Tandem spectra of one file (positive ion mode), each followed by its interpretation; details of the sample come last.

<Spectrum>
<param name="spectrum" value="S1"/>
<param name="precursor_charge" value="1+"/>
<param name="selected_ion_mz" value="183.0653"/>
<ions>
<Peak moz="53.039" intensity="3.6" ion="C4H5+"/>
<Peak moz="67.055" intensity="3.4" ion="C5H7+"/>
<Peak moz="95.049" intensity="79.6" ion="C6H7O+ loss of C3H4O3"/>
<Peak moz="105.045" intensity="4.9"/>
<Peak moz="113.964" intensity="3.6"/>
<Peak moz="123.044" intensity="100.0" ion="C7H7O2+ loss of C2H4O2"/>
<Peak moz="124.047" intensity="3.6"/>
<Peak moz="140.047" intensity="26.5" ion="C7H8O3+•"/>
<Peak moz="155.070" intensity="19.6" ion="C8H11O3+ loss of CO"/>
<Peak moz="155.975" intensity="3.9"/>
</ions>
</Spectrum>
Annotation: Neutral formula C9H10O4 ([M+H]+); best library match Syringaldehyde, SMILES COc1cc(C=O)cc(OC)c1O. Belongs to Benzenoids / Phenols. Retention time: 118 s.

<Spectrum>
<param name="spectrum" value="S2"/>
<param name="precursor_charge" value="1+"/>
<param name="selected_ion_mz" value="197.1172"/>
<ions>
<Peak moz="93.070" intensity="12.9" ion="C7H9+"/>
<Peak moz="107.086" intensity="48.7" ion="C8H11+ loss of C3H6O3"/>
<Peak moz="121.065" intensity="5.0" ion="C8H9O+ loss of C3H8O2"/>
<Peak moz="133.101" intensity="43.6"/>
<Peak moz="135.117" intensity="55.4" ion="C10H15+ loss of CH2O3"/>
<Peak moz="151.112" intensity="6.3" ion="C10H15O+ loss of CH2O2"/>
<Peak moz="161.096" intensity="32.5" ion="C11H13O+ loss of 2 H2O"/>
<Peak moz="179.107" intensity="100.0" ion="C11H15O2+ loss of H2O"/>
<Peak moz="180.110" intensity="6.4"/>
<Peak moz="197.117" intensity="36.5" ion="C11H17O3+ precursor"/>
</ions>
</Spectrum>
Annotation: Putatively Loliolide (C11H16O3, [M+H]+): CC1(C)CC(O)CC2(C)OC(=O)C=C12. Class: Benzofurans. Retention time: 123 s.

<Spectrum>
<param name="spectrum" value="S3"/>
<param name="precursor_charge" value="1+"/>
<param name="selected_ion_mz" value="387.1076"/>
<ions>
<Peak moz="130.041" intensity="20.4" ion="C9H6O+•"/>
<Peak moz="131.049" intensity="54.9" ion="C9H7O+"/>
<Peak moz="145.065" intensity="25.6" ion="C10H9O+"/>
<Peak moz="147.044" intensity="15.0" ion="C9H7O2+"/>
<Peak moz="150.067" intensity="12.7" ion="C9H10O2+•"/>
<Peak moz="161.060" intensity="12.2" ion="C10H9O2+"/>
<Peak moz="162.067" intensity="100.0" ion="C10H10O2+•"/>
<Peak moz="207.029" intensity="30.0" ion="C10H7O5+"/>
<Peak moz="209.044" intensity="13.6" ion="C10H9O5+"/>
<Peak moz="337.070" intensity="40.7" ion="C19H13O6+ loss of CH6O2"/>
</ions>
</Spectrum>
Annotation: [M+H]+ of Cleomiscosin A (C20H18O8); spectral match. COc1cc(C2Oc3c(OC)cc4ccc(=O)oc4c3OC2CO)ccc1O. Belongs to Lignans, neolignans and related compounds / Coumarinolignans. Retention time: 176 s.

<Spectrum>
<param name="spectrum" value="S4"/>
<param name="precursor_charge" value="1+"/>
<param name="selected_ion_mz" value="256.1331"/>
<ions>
<Peak moz="72.081" intensity="5.8"/>
<Peak moz="91.055" intensity="26.2" ion="C7H7+ benzyl/tropylium"/>
<Peak moz="105.034" intensity="100.0" ion="C7H5O+ benzoyl"/>
<Peak moz="117.070" intensity="38.3" ion="C9H9+"/>
<Peak moz="134.096" intensity="10.5" ion="C9H12N+"/>
<Peak moz="134.956" intensity="10.3"/>
<Peak moz="150.950" intensity="8.1"/>
<Peak moz="178.908" intensity="3.0"/>
<Peak moz="178.946" intensity="3.3"/>
<Peak moz="238.122" intensity="3.3" ion="C16H16NO+ loss of H2O"/>
</ions>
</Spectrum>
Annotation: [M+H]+, C16H17NO2, O=C(NC(CO)Cc1ccccc1)c1ccccc1, N-Benzoyl-L-phenylalaninol [level 2]. (Benzene and substituted derivatives). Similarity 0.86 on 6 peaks. Retention time: 191 s.

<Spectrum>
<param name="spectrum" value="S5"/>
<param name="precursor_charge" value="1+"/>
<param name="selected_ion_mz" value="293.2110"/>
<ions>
<Peak moz="67.055" intensity="55.5" ion="C5H7+"/>
<Peak moz="81.070" intensity="100.0" ion="C6H9+"/>
<Peak moz="91.055" intensity="46.4" ion="C7H7+"/>
<Peak moz="93.070" intensity="59.1" ion="C7H9+"/>
<Peak moz="95.086" intensity="63.8" ion="C7H11+"/>
<Peak moz="105.070" intensity="54.1" ion="C8H9+"/>
<Peak moz="107.086" intensity="61.5" ion="C8H11+"/>
<Peak moz="121.101" intensity="42.1"/>
<Peak moz="133.101" intensity="55.3"/>
<Peak moz="275.200" intensity="60.7" ion="C18H27O2+ loss of H2O"/>
</ions>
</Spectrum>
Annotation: [M+H-H2O]+ of FA 18:3;O2, C18H30O4; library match, given at the level the spectrum supports. Belongs to fatty acid. Retention time: 202 s.

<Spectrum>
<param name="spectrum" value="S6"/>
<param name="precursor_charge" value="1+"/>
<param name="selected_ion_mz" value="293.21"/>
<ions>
<Peak moz="67.055" intensity="51.4" ion="C5H7+"/>
<Peak moz="81.070" intensity="100.0" ion="C6H9+"/>
<Peak moz="93.070" intensity="44.4" ion="C7H9+"/>
<Peak moz="95.086" intensity="55.7" ion="C7H11+"/>
<Peak moz="105.070" intensity="42.7" ion="C8H9+"/>
<Peak moz="107.086" intensity="61.7" ion="C8H11+"/>
<Peak moz="119.086" intensity="41.0" ion="C9H11+"/>
<Peak moz="133.101" intensity="47.0"/>
<Peak moz="275.200" intensity="62.6" ion="C18H27O2+ loss of H2O"/>
<Peak moz="293.211" intensity="42.4" ion="C18H29O3+ precursor"/>
</ions>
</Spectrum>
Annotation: FA 18:3;O2, C18H30O4, [M+H-H2O]+ (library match). (fatty acid). Retention time: 250 s.

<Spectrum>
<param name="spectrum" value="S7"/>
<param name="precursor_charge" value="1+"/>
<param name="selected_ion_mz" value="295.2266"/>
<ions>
<Peak moz="67.055" intensity="94.1" ion="C5H7+"/>
<Peak moz="69.070" intensity="65.2" ion="C5H9+"/>
<Peak moz="71.086" intensity="63.5" ion="C5H11+"/>
<Peak moz="79.055" intensity="59.1" ion="C6H7+"/>
<Peak moz="81.070" intensity="85.3" ion="C6H9+"/>
<Peak moz="93.070" intensity="91.5" ion="C7H9+"/>
<Peak moz="95.086" intensity="100.0" ion="C7H11+"/>
<Peak moz="107.086" intensity="55.8" ion="C8H11+"/>
<Peak moz="109.101" intensity="57.7" ion="C8H13+"/>
<Peak moz="137.096" intensity="72.2" ion="C9H13O+"/>
</ions>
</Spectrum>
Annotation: Lipid FA 18:3;O (C18H30O3, [M+H]+), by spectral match. (fatty acid). Retention time: 251 s.

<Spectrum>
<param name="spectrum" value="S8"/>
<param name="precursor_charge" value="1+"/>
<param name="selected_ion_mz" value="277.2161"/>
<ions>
<Peak moz="67.055" intensity="49.7" ion="C5H7+"/>
<Peak moz="79.055" intensity="45.8" ion="C6H7+"/>
<Peak moz="81.070" intensity="57.9" ion="C6H9+"/>
<Peak moz="93.070" intensity="100.0" ion="C7H9+"/>
<Peak moz="95.086" intensity="45.3" ion="C7H11+"/>
<Peak moz="107.086" intensity="58.0" ion="C8H11+"/>
<Peak moz="119.086" intensity="27.8" ion="C9H11+"/>
<Peak moz="121.101" intensity="47.5"/>
<Peak moz="135.117" intensity="42.7" ion="C10H15+"/>
<Peak moz="277.216" intensity="48.9" ion="C18H29O2+ precursor"/>
</ions>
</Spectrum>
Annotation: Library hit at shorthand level: FA 18:4 | C18H28O2 | [M+H]+. The chain is known only by its carbons and double bonds. Belongs to fatty acid. Retention time: 252 s.

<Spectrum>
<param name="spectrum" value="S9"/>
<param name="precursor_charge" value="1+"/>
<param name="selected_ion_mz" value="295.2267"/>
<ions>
<Peak moz="67.055" intensity="65.7" ion="C5H7+"/>
<Peak moz="69.070" intensity="50.6" ion="C5H9+"/>
<Peak moz="81.070" intensity="61.2" ion="C6H9+"/>
<Peak moz="93.070" intensity="60.1" ion="C7H9+"/>
<Peak moz="95.086" intensity="100.0" ion="C7H11+"/>
<Peak moz="109.101" intensity="46.9" ion="C8H13+"/>
<Peak moz="111.081" intensity="42.8"/>
<Peak moz="119.086" intensity="34.8" ion="C9H11+"/>
<Peak moz="121.101" intensity="43.8"/>
<Peak moz="137.096" intensity="82.0" ion="C9H13O+"/>
</ions>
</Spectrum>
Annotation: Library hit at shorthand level: FA 18:3;O | C18H30O3 | [M+H]+. Only the carbons, unsaturation and extra oxygens of the chain are known. (fatty acid). Retention time: 272 s.

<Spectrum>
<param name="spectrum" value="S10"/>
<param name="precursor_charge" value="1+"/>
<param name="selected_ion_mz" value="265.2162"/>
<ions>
<Peak moz="67.055" intensity="72.5" ion="C5H7+"/>
<Peak moz="69.070" intensity="19.7" ion="C5H9+"/>
<Peak moz="81.070" intensity="100.0" ion="C6H9+"/>
<Peak moz="93.070" intensity="26.6" ion="C7H9+"/>
<Peak moz="95.086" intensity="76.2" ion="C7H11+"/>
<Peak moz="107.086" intensity="19.8" ion="C8H11+"/>
<Peak moz="109.101" intensity="42.2" ion="C8H13+"/>
<Peak moz="121.101" intensity="19.3"/>
<Peak moz="123.117" intensity="22.1" ion="C9H15+"/>
<Peak moz="135.117" intensity="23.8" ion="C10H15+"/>
</ions>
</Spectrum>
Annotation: C17H30O3, seen as [M+H-H2O]+: FA 17:2;O. Only the carbons, unsaturation and extra oxygens of the chain are known. Compound class: fatty acid. Retention time: 280 s.

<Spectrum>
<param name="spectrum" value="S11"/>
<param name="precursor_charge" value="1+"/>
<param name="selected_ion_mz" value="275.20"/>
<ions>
<Peak moz="81.070" intensity="44.5" ion="C6H9+"/>
<Peak moz="91.055" intensity="56.7" ion="C7H7+"/>
<Peak moz="95.086" intensity="32.3" ion="C7H11+"/>
<Peak moz="105.070" intensity="86.9" ion="C8H9+"/>
<Peak moz="107.086" intensity="33.4" ion="C8H11+"/>
<Peak moz="119.086" intensity="81.9" ion="C9H11+"/>
<Peak moz="133.101" intensity="100.0"/>
<Peak moz="145.101" intensity="36.1" ion="C11H13+"/>
<Peak moz="147.117" intensity="72.2" ion="C11H15+"/>
<Peak moz="275.200" intensity="86.6" ion="C18H27O2+ precursor"/>
</ions>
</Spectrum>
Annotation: [M+H-H2O]+ of FA 18:4;O, C18H28O3; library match, given at the level the spectrum supports. Compound class: fatty acid. Retention time: 296 s.

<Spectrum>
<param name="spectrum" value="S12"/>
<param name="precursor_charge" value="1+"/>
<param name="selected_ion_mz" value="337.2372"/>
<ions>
<Peak moz="55.055" intensity="28.5" ion="C4H7+"/>
<Peak moz="67.055" intensity="55.4" ion="C5H7+"/>
<Peak moz="69.070" intensity="34.7" ion="C5H9+"/>
<Peak moz="79.055" intensity="63.2" ion="C6H7+"/>
<Peak moz="81.070" intensity="60.2" ion="C6H9+"/>
<Peak moz="93.070" intensity="100.0" ion="C7H9+"/>
<Peak moz="95.086" intensity="55.1" ion="C7H11+"/>
<Peak moz="107.086" intensity="60.4" ion="C8H11+"/>
<Peak moz="121.101" intensity="56.6"/>
<Peak moz="135.117" intensity="35.8" ion="C10H15+"/>
</ions>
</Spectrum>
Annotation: Neutral formula C20H34O5 ([M+H-H2O]+); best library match Prostaglandin H1, SMILES CCCCCC(O)C=CC1C2CC(OO2)C1CCCCCCC(=O)O. Class: Fatty Acyls. Retention time: 308 s.

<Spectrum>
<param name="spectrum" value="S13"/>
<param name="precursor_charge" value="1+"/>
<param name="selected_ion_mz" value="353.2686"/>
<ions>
<Peak moz="67.055" intensity="75.2" ion="C5H7+"/>
<Peak moz="81.070" intensity="100.0" ion="C6H9+"/>
<Peak moz="93.070" intensity="59.7" ion="C7H9+"/>
<Peak moz="95.086" intensity="87.0" ion="C7H11+"/>
<Peak moz="107.086" intensity="55.9" ion="C8H11+"/>
<Peak moz="109.101" intensity="52.1" ion="C8H13+"/>
<Peak moz="121.101" intensity="60.1"/>
<Peak moz="135.117" intensity="55.5" ion="C10H15+"/>
<Peak moz="149.132" intensity="38.9" ion="C11H17+"/>
<Peak moz="261.221" intensity="43.0" ion="C18H29O+ loss of C3H8O3"/>
</ions>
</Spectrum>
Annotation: Lipid MG 18:3 (C21H36O4, [M+H]+), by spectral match. Class: monoacylglycerol. Retention time: 313 s.

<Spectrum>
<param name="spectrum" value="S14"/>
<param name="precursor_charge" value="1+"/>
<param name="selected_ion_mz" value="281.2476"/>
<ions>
<Peak moz="55.055" intensity="32.9" ion="C4H7+"/>
<Peak moz="57.071" intensity="56.9" ion="C4H9+"/>
<Peak moz="67.055" intensity="60.3" ion="C5H7+"/>
<Peak moz="69.071" intensity="59.5" ion="C5H9+"/>
<Peak moz="71.086" intensity="54.9" ion="C5H11+"/>
<Peak moz="81.070" intensity="100.0" ion="C6H9+"/>
<Peak moz="83.086" intensity="51.7" ion="C6H11+"/>
<Peak moz="95.086" intensity="94.2" ion="C7H11+"/>
<Peak moz="97.102" intensity="35.3" ion="C7H13+"/>
<Peak moz="109.101" intensity="49.7" ion="C8H13+"/>
</ions>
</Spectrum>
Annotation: Lipid FA 18:2 (C18H32O2, [M+H]+), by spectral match. Belongs to fatty acid. Retention time: 322 s.

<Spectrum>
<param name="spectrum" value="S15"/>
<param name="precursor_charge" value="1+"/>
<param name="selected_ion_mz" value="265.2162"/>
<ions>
<Peak moz="67.055" intensity="88.3" ion="C5H7+"/>
<Peak moz="81.070" intensity="100.0" ion="C6H9+"/>
<Peak moz="93.070" intensity="15.4" ion="C7H9+"/>
<Peak moz="95.086" intensity="81.7" ion="C7H11+"/>
<Peak moz="107.086" intensity="12.0" ion="C8H11+"/>
<Peak moz="109.102" intensity="31.8" ion="C8H13+"/>
<Peak moz="121.101" intensity="14.4"/>
<Peak moz="123.117" intensity="15.6" ion="C9H15+"/>
<Peak moz="135.117" intensity="16.7" ion="C10H15+"/>
<Peak moz="137.133" intensity="9.3" ion="C10H17+"/>
</ions>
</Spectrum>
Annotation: Lipid FA 17:2;O (C17H30O3, [M+H-H2O]+), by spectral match. Compound class: fatty acid. Retention time: 325 s.

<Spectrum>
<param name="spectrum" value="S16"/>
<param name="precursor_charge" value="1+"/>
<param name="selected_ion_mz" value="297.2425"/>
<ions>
<Peak moz="67.055" intensity="63.5" ion="C5H7+"/>
<Peak moz="69.071" intensity="51.4" ion="C5H9+"/>
<Peak moz="79.055" intensity="25.2" ion="C6H7+"/>
<Peak moz="81.070" intensity="100.0" ion="C6H9+"/>
<Peak moz="93.070" intensity="44.5" ion="C7H9+"/>
<Peak moz="95.086" intensity="87.1" ion="C7H11+"/>
<Peak moz="107.086" intensity="30.9" ion="C8H11+"/>
<Peak moz="109.101" intensity="40.7" ion="C8H13+"/>
<Peak moz="121.101" intensity="49.8"/>
<Peak moz="139.112" intensity="26.2" ion="C9H15O+"/>
</ions>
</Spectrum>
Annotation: C18H32O3, seen as [M+H]+: FA 18:2;O. Compound class: fatty acid. Retention time: 328 s.

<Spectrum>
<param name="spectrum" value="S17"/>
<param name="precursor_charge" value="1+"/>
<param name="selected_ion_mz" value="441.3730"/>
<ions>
<Peak moz="95.086" intensity="76.0" ion="C7H11+"/>
<Peak moz="107.086" intensity="74.0" ion="C8H11+"/>
<Peak moz="109.102" intensity="100.0" ion="C8H13+"/>
<Peak moz="119.086" intensity="55.5" ion="C9H11+"/>
<Peak moz="121.102" intensity="82.7"/>
<Peak moz="133.101" intensity="76.4"/>
<Peak moz="135.117" intensity="71.5" ion="C10H15+"/>
<Peak moz="147.117" intensity="69.3" ion="C11H15+"/>
<Peak moz="149.133" intensity="78.9" ion="C11H17+"/>
<Peak moz="161.132" intensity="57.8" ion="C12H17+"/>
</ions>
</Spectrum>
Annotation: [M+H-2H2O]+, C30H52O4, CC(C)=CCCC(C)(O)C1CCC2(C)C1C(O)CC1C3(C)CCC(O)C(C)(C)C3C(O)CC12C, Protopanaxatriol [level 2]. Compound class: Prenol lipids. Retention time: 331 s.

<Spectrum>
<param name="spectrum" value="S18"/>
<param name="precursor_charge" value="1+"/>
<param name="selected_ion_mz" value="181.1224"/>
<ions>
<Peak moz="93.070" intensity="14.0" ion="C7H9+ loss of C4H8O2"/>
<Peak moz="95.086" intensity="13.5" ion="C7H11+ loss of C4H6O2"/>
<Peak moz="107.086" intensity="14.4" ion="C8H11+ loss of C3H6O2"/>
<Peak moz="111.044" intensity="10.4" ion="C6H7O2+ loss of C5H10"/>
<Peak moz="116.972" intensity="14.4"/>
<Peak moz="125.060" intensity="52.2" ion="C7H9O2+ loss of C4H8"/>
<Peak moz="135.117" intensity="16.6" ion="C10H15+ loss of CH2O2"/>
<Peak moz="145.101" intensity="11.9" ion="C11H13+ loss of 2 H2O"/>
<Peak moz="163.112" intensity="14.1" ion="C11H15O+ loss of H2O"/>
<Peak moz="181.122" intensity="100.0" ion="C11H17O2+ precursor"/>
</ions>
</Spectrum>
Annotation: Formula C11H16O2, ion [M+H]+. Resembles Dihydroactinidiolide (CC1(C)CCCC2(C)OC(=O)C=C12) but not peak for peak; possibly an isomer. (Organoheterocyclic compounds > Benzofurans). Retention time: 331 s.

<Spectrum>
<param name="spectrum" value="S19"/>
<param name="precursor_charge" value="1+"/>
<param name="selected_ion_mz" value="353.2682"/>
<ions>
<Peak moz="67.055" intensity="77.2" ion="C5H7+"/>
<Peak moz="79.055" intensity="30.1" ion="C6H7+"/>
<Peak moz="81.070" intensity="100.0" ion="C6H9+"/>
<Peak moz="93.070" intensity="48.3" ion="C7H9+"/>
<Peak moz="95.086" intensity="84.0" ion="C7H11+"/>
<Peak moz="107.086" intensity="47.1" ion="C8H11+"/>
<Peak moz="109.101" intensity="54.3" ion="C8H13+"/>
<Peak moz="121.101" intensity="50.1"/>
<Peak moz="123.117" intensity="26.3" ion="C9H15+"/>
<Peak moz="135.117" intensity="40.8" ion="C10H15+"/>
</ions>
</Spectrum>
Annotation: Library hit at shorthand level: MG 18:3 | C21H36O4 | [M+H]+. Belongs to monoacylglycerol. Retention time: 335 s.

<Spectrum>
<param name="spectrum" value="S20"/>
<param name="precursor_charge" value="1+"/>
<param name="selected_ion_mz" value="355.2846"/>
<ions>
<Peak moz="67.055" intensity="56.6"/>
<Peak moz="69.071" intensity="47.5"/>
<Peak moz="81.070" intensity="87.8" ion="C6H9+"/>
<Peak moz="83.086" intensity="43.8" ion="C6H11+"/>
<Peak moz="95.086" intensity="100.0" ion="C7H11+"/>
<Peak moz="97.102" intensity="34.7" ion="C7H13+"/>
<Peak moz="109.102" intensity="56.1" ion="C8H13+"/>
<Peak moz="121.101" intensity="48.6"/>
<Peak moz="123.117" intensity="34.4" ion="C9H15+"/>
<Peak moz="135.117" intensity="31.6" ion="C10H15+"/>
</ions>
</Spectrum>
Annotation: [M+H]+ of C21H38O4. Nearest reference: MG 18:2; the fit is partial. The chain is known only by its carbons and double bonds. Compound class: monoacylglycerol. Retention time: 369 s.

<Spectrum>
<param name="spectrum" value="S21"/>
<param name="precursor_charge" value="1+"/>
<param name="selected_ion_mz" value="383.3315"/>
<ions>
<Peak moz="81.071" intensity="69.2" ion="C6H9+"/>
<Peak moz="95.086" intensity="100.0" ion="C7H11+"/>
<Peak moz="107.086" intensity="55.6" ion="C8H11+"/>
<Peak moz="109.102" intensity="63.3" ion="C8H13+"/>
<Peak moz="119.086" intensity="65.1" ion="C9H11+"/>
<Peak moz="121.102" intensity="63.5"/>
<Peak moz="135.117" intensity="56.2" ion="C10H15+"/>
<Peak moz="149.133" intensity="56.2" ion="C11H17+"/>
<Peak moz="161.133" intensity="56.5" ion="C12H17+"/>
<Peak moz="191.180" intensity="49.1"/>
</ions>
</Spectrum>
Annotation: Neutral formula C27H44O2 ([M+H-H2O]+); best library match 24-oxocholesterol (LMST01010133), SMILES CC(C)C(=O)CCC(C)C1CCC2C3CC=C4CC(O)CCC4(C)C3CCC12C. Class: Lipids and lipid-like molecules / Steroids and steroid derivatives. Retention time: 371 s.

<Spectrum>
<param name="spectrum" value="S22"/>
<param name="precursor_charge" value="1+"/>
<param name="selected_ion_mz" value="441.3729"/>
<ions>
<Peak moz="64.081" intensity="54.1"/>
<Peak moz="81.070" intensity="63.0" ion="C6H9+"/>
<Peak moz="95.086" intensity="100.0" ion="C7H11+"/>
<Peak moz="107.086" intensity="53.9" ion="C8H11+"/>
<Peak moz="109.102" intensity="66.3" ion="C8H13+"/>
<Peak moz="119.086" intensity="50.0" ion="C9H11+"/>
<Peak moz="121.101" intensity="71.9"/>
<Peak moz="133.101" intensity="51.0"/>
<Peak moz="135.117" intensity="54.4" ion="C10H15+"/>
<Peak moz="189.164" intensity="49.3" ion="C14H21+"/>
</ions>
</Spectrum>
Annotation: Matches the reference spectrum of Protopanaxatriol. Formula C30H52O4, ion [M+H-2H2O]+, structure CC(C)=CCCC(C)(O)C1CCC2(C)C1C(O)CC1C3(C)CCC(O)C(C)(C)C3C(O)CC12C. (Lipids and lipid-like molecules / Prenol lipids). Retention time: 372 s.

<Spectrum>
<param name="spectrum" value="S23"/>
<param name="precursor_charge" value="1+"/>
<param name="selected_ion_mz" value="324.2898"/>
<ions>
<Peak moz="55.055" intensity="3.7" ion="C4H7+"/>
<Peak moz="62.061" intensity="100.0" ion="C2H8NO+"/>
<Peak moz="67.055" intensity="11.2" ion="C5H7+"/>
<Peak moz="69.070" intensity="5.8" ion="C5H9+"/>
<Peak moz="81.070" intensity="14.5" ion="C6H9+"/>
<Peak moz="83.086" intensity="5.0" ion="C6H11+"/>
<Peak moz="95.086" intensity="15.4" ion="C7H11+"/>
<Peak moz="109.101" intensity="7.3" ion="C8H13+"/>
<Peak moz="264.269" intensity="5.8"/>
<Peak moz="306.279" intensity="4.4" ion="C20H36NO+ loss of H2O"/>
</ions>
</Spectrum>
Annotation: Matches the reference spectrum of NAE 18:2: C20H37NO2, ion [M+H]+. (N-acylethanolamine). Retention time: 390 s.

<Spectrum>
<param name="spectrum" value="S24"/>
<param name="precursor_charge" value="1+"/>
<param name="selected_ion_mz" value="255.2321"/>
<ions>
<Peak moz="55.055" intensity="42.3" ion="C4H7+"/>
<Peak moz="57.071" intensity="76.0" ion="C4H9+"/>
<Peak moz="69.071" intensity="99.1" ion="C5H9+"/>
<Peak moz="71.086" intensity="49.2" ion="C5H11+"/>
<Peak moz="81.071" intensity="56.9" ion="C6H9+"/>
<Peak moz="83.086" intensity="100.0" ion="C6H11+"/>
<Peak moz="95.086" intensity="51.0" ion="C7H11+"/>
<Peak moz="97.102" intensity="60.4" ion="C7H13+"/>
<Peak moz="121.101" intensity="42.9"/>
<Peak moz="135.117" intensity="44.7" ion="C10H15+"/>
</ions>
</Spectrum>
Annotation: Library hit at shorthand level: FA 16:1 | C16H30O2 | [M+H]+. Belongs to fatty acid. Retention time: 394 s.

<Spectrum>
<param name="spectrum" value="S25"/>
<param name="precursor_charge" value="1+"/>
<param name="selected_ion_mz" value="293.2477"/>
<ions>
<Peak moz="67.055" intensity="76.9" ion="C5H7+"/>
<Peak moz="79.055" intensity="32.3" ion="C6H7+"/>
<Peak moz="81.071" intensity="100.0" ion="C6H9+"/>
<Peak moz="93.070" intensity="59.7" ion="C7H9+"/>
<Peak moz="95.086" intensity="92.8" ion="C7H11+"/>
<Peak moz="107.086" intensity="46.2" ion="C8H11+"/>
<Peak moz="109.102" intensity="41.2" ion="C8H13+"/>
<Peak moz="121.102" intensity="38.4"/>
<Peak moz="135.117" intensity="26.8" ion="C10H15+"/>
<Peak moz="149.133" intensity="19.1" ion="C11H17+"/>
</ions>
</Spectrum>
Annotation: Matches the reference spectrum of FA 18:3 methyl ester: C19H32O2, ion [M+H]+. (fatty acid ester). Retention time: 394 s.

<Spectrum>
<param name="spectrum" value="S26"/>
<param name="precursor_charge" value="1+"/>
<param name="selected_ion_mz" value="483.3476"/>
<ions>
<Peak moz="95.086" intensity="57.1" ion="C7H11+"/>
<Peak moz="107.086" intensity="43.6" ion="C8H11+"/>
<Peak moz="109.102" intensity="61.1" ion="C8H13+"/>
<Peak moz="119.086" intensity="63.8" ion="C9H11+"/>
<Peak moz="121.101" intensity="41.4"/>
<Peak moz="133.101" intensity="100.0"/>
<Peak moz="145.101" intensity="44.4" ion="C11H13+"/>
<Peak moz="147.117" intensity="42.2" ion="C11H15+"/>
<Peak moz="173.133" intensity="57.6" ion="C13H17+"/>
<Peak moz="187.148" intensity="92.2" ion="C14H19+"/>
</ions>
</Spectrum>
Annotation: Level 3: C31H46O4 | [M+H]+ | COC(=O)C1(C)CCC2(C)CCC3(C)C(=CC(=O)C4C5(C)CCC(=O)C(C)(C)C5CCC43C)C2C1 or isomer Ambiguous: COC(=O)C1(C)CCC2(C)CCC3(C)C(=C2C1)CC(=O)C1C2(C)CCC(=O)C(C)(C)C2CCC13C fits too. Compound class: Lipids and lipid-like molecules / Prenol lipids. Retention time: 396 s.

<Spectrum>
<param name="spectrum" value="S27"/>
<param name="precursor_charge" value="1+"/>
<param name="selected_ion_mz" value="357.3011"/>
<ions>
<Peak moz="57.071" intensity="51.7" ion="C4H9+"/>
<Peak moz="69.071" intensity="65.3" ion="C5H9+"/>
<Peak moz="81.071" intensity="86.8" ion="C6H9+"/>
<Peak moz="83.086" intensity="62.5" ion="C6H11+"/>
<Peak moz="95.086" intensity="86.3" ion="C7H11+"/>
<Peak moz="97.102" intensity="51.4" ion="C7H13+"/>
<Peak moz="107.086" intensity="51.5" ion="C8H11+"/>
<Peak moz="109.102" intensity="49.9" ion="C8H13+"/>
<Peak moz="121.102" intensity="100.0"/>
<Peak moz="135.117" intensity="75.1" ion="C10H15+"/>
</ions>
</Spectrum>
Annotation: MG 18:1, C21H40O4, [M+H]+ (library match). Class: monoacylglycerol. Retention time: 401 s.

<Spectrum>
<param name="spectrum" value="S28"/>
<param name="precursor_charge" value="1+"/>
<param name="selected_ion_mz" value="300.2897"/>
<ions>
<Peak moz="57.071" intensity="11.9" ion="C4H9+"/>
<Peak moz="62.061" intensity="100.0" ion="C2H8NO+"/>
<Peak moz="71.086" intensity="11.0" ion="C5H11+"/>
<Peak moz="81.071" intensity="4.0" ion="C6H9+"/>
<Peak moz="83.086" intensity="2.8" ion="C6H11+"/>
<Peak moz="85.102" intensity="7.2" ion="C6H13+"/>
<Peak moz="95.086" intensity="7.5" ion="C7H11+"/>
<Peak moz="109.101" intensity="3.5" ion="C8H13+"/>
<Peak moz="282.279" intensity="6.1" ion="C18H36NO+ loss of H2O"/>
<Peak moz="283.263" intensity="9.7" ion="C18H35O2+ loss of NH3"/>
</ions>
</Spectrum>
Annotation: Palmitoylethanolamide, C18H37NO2, [M+H]+, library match (level 2). SMILES CCCCCCCCCCCCCCCC(=O)NCCO Chain isomers are possible. Class: Organic acids and derivatives / Carboximidic acids and derivatives. Retention time: 413 s.

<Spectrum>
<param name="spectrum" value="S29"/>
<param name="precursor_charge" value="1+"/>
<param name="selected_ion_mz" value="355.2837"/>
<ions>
<Peak moz="67.055" intensity="45.7"/>
<Peak moz="69.034" intensity="38.1"/>
<Peak moz="69.071" intensity="45.4"/>
<Peak moz="81.070" intensity="82.6" ion="C6H9+"/>
<Peak moz="83.086" intensity="35.0" ion="C6H11+"/>
<Peak moz="95.086" intensity="75.8" ion="C7H11+"/>
<Peak moz="99.044" intensity="29.6"/>
<Peak moz="109.102" intensity="48.5" ion="C8H13+"/>
<Peak moz="121.101" intensity="31.6"/>
<Peak moz="355.282" intensity="100.0" ion="C21H39O4+ precursor"/>
</ions>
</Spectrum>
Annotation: Level 3: C21H38O4 | [M+H]+ | MG 18:2 or isomer. Compound class: monoacylglycerol. Retention time: 413 s.

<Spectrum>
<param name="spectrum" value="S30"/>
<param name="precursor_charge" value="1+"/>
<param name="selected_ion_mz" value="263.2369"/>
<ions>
<Peak moz="67.055" intensity="70.0" ion="C5H7+"/>
<Peak moz="69.070" intensity="21.7" ion="C5H9+"/>
<Peak moz="81.070" intensity="100.0" ion="C6H9+"/>
<Peak moz="93.070" intensity="22.5" ion="C7H9+"/>
<Peak moz="95.086" intensity="93.0" ion="C7H11+"/>
<Peak moz="109.101" intensity="57.2" ion="C8H13+"/>
<Peak moz="121.101" intensity="22.3"/>
<Peak moz="123.117" intensity="27.1" ion="C9H15+"/>
<Peak moz="133.101" intensity="23.4"/>
<Peak moz="263.236" intensity="20.2" ion="C18H31O+ precursor"/>
</ions>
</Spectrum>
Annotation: C18H32O2, seen as [M+H-H2O]+: FA 18:2. The chain is known only by its carbons and double bonds. Compound class: fatty acid. Retention time: 413 s.

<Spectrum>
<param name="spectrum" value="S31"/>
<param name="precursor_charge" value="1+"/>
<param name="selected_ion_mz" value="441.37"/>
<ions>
<Peak moz="81.071" intensity="50.3" ion="C6H9+"/>
<Peak moz="95.086" intensity="100.0" ion="C7H11+"/>
<Peak moz="109.102" intensity="85.1" ion="C8H13+"/>
<Peak moz="121.102" intensity="60.6"/>
<Peak moz="133.102" intensity="54.2"/>
<Peak moz="135.117" intensity="68.4" ion="C10H15+"/>
<Peak moz="147.117" intensity="55.2" ion="C11H15+"/>
<Peak moz="161.133" intensity="49.1" ion="C12H17+"/>
<Peak moz="203.180" intensity="83.7" ion="C15H23+"/>
<Peak moz="204.183" intensity="50.1"/>
</ions>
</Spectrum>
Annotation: Tentative: 22-Hydoxy-2-hopen-1-one (C30H48O2, [M+H]+), CC(C)(O)C1CCC2(C)C1CCC1(C)C2CCC2C3(C)C(=O)C=CC(C)(C)C3CCC21C, or a close isomer. Retention time: 430 s.

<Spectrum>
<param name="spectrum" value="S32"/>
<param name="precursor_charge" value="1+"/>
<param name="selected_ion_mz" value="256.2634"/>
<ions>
<Peak moz="57.071" intensity="10.9" ion="C4H9+"/>
<Peak moz="69.071" intensity="3.2" ion="C5H9+"/>
<Peak moz="71.087" intensity="5.5" ion="C5H11+"/>
<Peak moz="74.061" intensity="4.5" ion="C3H8NO+"/>
<Peak moz="85.102" intensity="2.9" ion="C6H13+"/>
<Peak moz="88.077" intensity="19.2" ion="C4H10NO+"/>
<Peak moz="95.086" intensity="3.3" ion="C7H11+"/>
<Peak moz="102.092" intensity="11.3" ion="C5H12NO+"/>
<Peak moz="116.108" intensity="4.3" ion="C6H14NO+"/>
<Peak moz="256.265" intensity="100.0" ion="C16H34NO+ precursor"/>
</ions>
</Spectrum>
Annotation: C16H33NO, seen as [M+H]+. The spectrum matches Palmitamide, CCCCCCCCCCCCCCCC(N)=O (MSI level 2). In shorthand, FA 16:0 amide. The spectrum does not place double bonds or branches. Class: Lipids and lipid-like molecules > Fatty Acyls. Retention time: 434 s.

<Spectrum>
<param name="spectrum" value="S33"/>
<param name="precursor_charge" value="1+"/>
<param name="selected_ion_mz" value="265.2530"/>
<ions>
<Peak moz="55.055" intensity="44.3" ion="C4H7+"/>
<Peak moz="57.071" intensity="33.3" ion="C4H9+"/>
<Peak moz="69.071" intensity="100.0" ion="C5H9+"/>
<Peak moz="81.071" intensity="67.8" ion="C6H9+"/>
<Peak moz="83.086" intensity="93.0" ion="C6H11+"/>
<Peak moz="95.086" intensity="75.1" ion="C7H11+"/>
<Peak moz="97.102" intensity="80.0" ion="C7H13+"/>
<Peak moz="109.102" intensity="43.1" ion="C8H13+"/>
<Peak moz="121.102" intensity="40.2"/>
<Peak moz="135.117" intensity="41.4" ion="C10H15+"/>
</ions>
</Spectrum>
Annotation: [M+H-H2O]+ of FA 18:1, C18H34O2; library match, given at the level the spectrum supports. The chain is known only by its carbons and double bonds. Class: fatty acid. Retention time: 436 s.

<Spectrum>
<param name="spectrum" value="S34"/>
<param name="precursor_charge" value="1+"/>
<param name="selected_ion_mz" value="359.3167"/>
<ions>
<Peak moz="57.071" intensity="100.0" ion="C4H9+"/>
<Peak moz="67.055" intensity="24.9" ion="C5H7+"/>
<Peak moz="69.071" intensity="23.8" ion="C5H9+"/>
<Peak moz="71.086" intensity="82.7" ion="C5H11+"/>
<Peak moz="81.071" intensity="35.9" ion="C6H9+"/>
<Peak moz="83.086" intensity="20.7" ion="C6H11+"/>
<Peak moz="85.102" intensity="45.4" ion="C6H13+"/>
<Peak moz="95.086" intensity="63.7" ion="C7H11+"/>
<Peak moz="97.102" intensity="23.0" ion="C7H13+"/>
<Peak moz="109.102" intensity="27.1" ion="C8H13+"/>
</ions>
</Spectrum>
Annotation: [M+H]+ of MG 18:0, C21H42O4; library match, given at the level the spectrum supports. (monoacylglycerol). Retention time: 438 s.

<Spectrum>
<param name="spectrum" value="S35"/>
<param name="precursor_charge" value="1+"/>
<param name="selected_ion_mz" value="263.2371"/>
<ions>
<Peak moz="67.055" intensity="54.3" ion="C5H7+"/>
<Peak moz="81.071" intensity="87.5" ion="C6H9+"/>
<Peak moz="93.071" intensity="26.0" ion="C7H9+"/>
<Peak moz="95.086" intensity="100.0" ion="C7H11+"/>
<Peak moz="109.102" intensity="71.1" ion="C8H13+"/>
<Peak moz="121.102" intensity="29.4"/>
<Peak moz="123.117" intensity="29.8" ion="C9H15+"/>
<Peak moz="133.102" intensity="31.6"/>
<Peak moz="245.227" intensity="36.3" ion="C18H29+ loss of H2O"/>
<Peak moz="263.238" intensity="31.2" ion="C18H31O+ precursor"/>
</ions>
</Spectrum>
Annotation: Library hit: 2,4,6-Tri-tert-butylphenol; C18H30O; [M+H]+; CC(C)(C)c1cc(C(C)(C)C)cc(C(C)(C)C)c1O. Compound class: Benzenoids > Benzene and substituted derivatives. Retention time: 443 s.

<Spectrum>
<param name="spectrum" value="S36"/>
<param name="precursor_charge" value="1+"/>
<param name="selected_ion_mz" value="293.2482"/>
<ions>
<Peak moz="67.055" intensity="77.8" ion="C5H7+"/>
<Peak moz="69.071" intensity="13.3" ion="C5H9+"/>
<Peak moz="81.071" intensity="100.0" ion="C6H9+"/>
<Peak moz="93.070" intensity="23.6" ion="C7H9+"/>
<Peak moz="95.086" intensity="93.8" ion="C7H11+"/>
<Peak moz="107.086" intensity="18.0" ion="C8H11+"/>
<Peak moz="109.102" intensity="42.1" ion="C8H13+"/>
<Peak moz="121.102" intensity="19.3"/>
<Peak moz="123.117" intensity="20.2" ion="C9H15+"/>
<Peak moz="135.117" intensity="16.2" ion="C10H15+"/>
</ions>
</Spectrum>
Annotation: [M+H]+ of FA 18:3 methyl ester, C19H32O2; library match, given at the level the spectrum supports. Belongs to fatty acid ester. Retention time: 446 s.

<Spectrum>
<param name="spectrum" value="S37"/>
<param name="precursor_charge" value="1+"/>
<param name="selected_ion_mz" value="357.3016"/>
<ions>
<Peak moz="57.071" intensity="49.8" ion="C4H9+"/>
<Peak moz="69.071" intensity="82.0" ion="C5H9+"/>
<Peak moz="81.071" intensity="75.5" ion="C6H9+"/>
<Peak moz="83.086" intensity="72.1" ion="C6H11+"/>
<Peak moz="95.086" intensity="87.3" ion="C7H11+"/>
<Peak moz="97.102" intensity="52.9" ion="C7H13+"/>
<Peak moz="107.086" intensity="50.9" ion="C8H11+"/>
<Peak moz="109.102" intensity="49.8" ion="C8H13+"/>
<Peak moz="121.102" intensity="100.0"/>
<Peak moz="135.117" intensity="84.2" ion="C10H15+"/>
</ions>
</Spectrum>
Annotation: C21H40O4, seen as [M+H]+: MG 18:1. Belongs to monoacylglycerol. Retention time: 449 s.

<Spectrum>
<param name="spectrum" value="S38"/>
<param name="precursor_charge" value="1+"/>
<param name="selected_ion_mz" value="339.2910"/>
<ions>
<Peak moz="55.055" intensity="55.5" ion="C4H7+"/>
<Peak moz="57.035" intensity="41.7" ion="C3H5O+"/>
<Peak moz="57.071" intensity="43.6" ion="C4H9+"/>
<Peak moz="67.055" intensity="48.2" ion="C5H7+"/>
<Peak moz="69.071" intensity="100.0" ion="C5H9+"/>
<Peak moz="81.071" intensity="66.4" ion="C6H9+"/>
<Peak moz="83.086" intensity="83.2" ion="C6H11+"/>
<Peak moz="95.086" intensity="73.2" ion="C7H11+"/>
<Peak moz="97.102" intensity="57.9" ion="C7H13+"/>
<Peak moz="109.102" intensity="37.5" ion="C8H13+"/>
</ions>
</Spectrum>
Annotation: C21H40O4, seen as [M+H-H2O]+: MG 18:1. Compound class: monoacylglycerol. Retention time: 450 s.

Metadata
Source: Euphorbiaceae
Acquired on: Q-Exactive Plus
Preparation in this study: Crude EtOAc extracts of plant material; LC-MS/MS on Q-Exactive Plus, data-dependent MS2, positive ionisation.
Material: plant crude extract
Method: Q-Exactive Plus, ddMS2, positive mode
Extract: ethyl acetate
Setting: New Caledonia
Study: New Caledonian Euphorbiaceae part2
Repository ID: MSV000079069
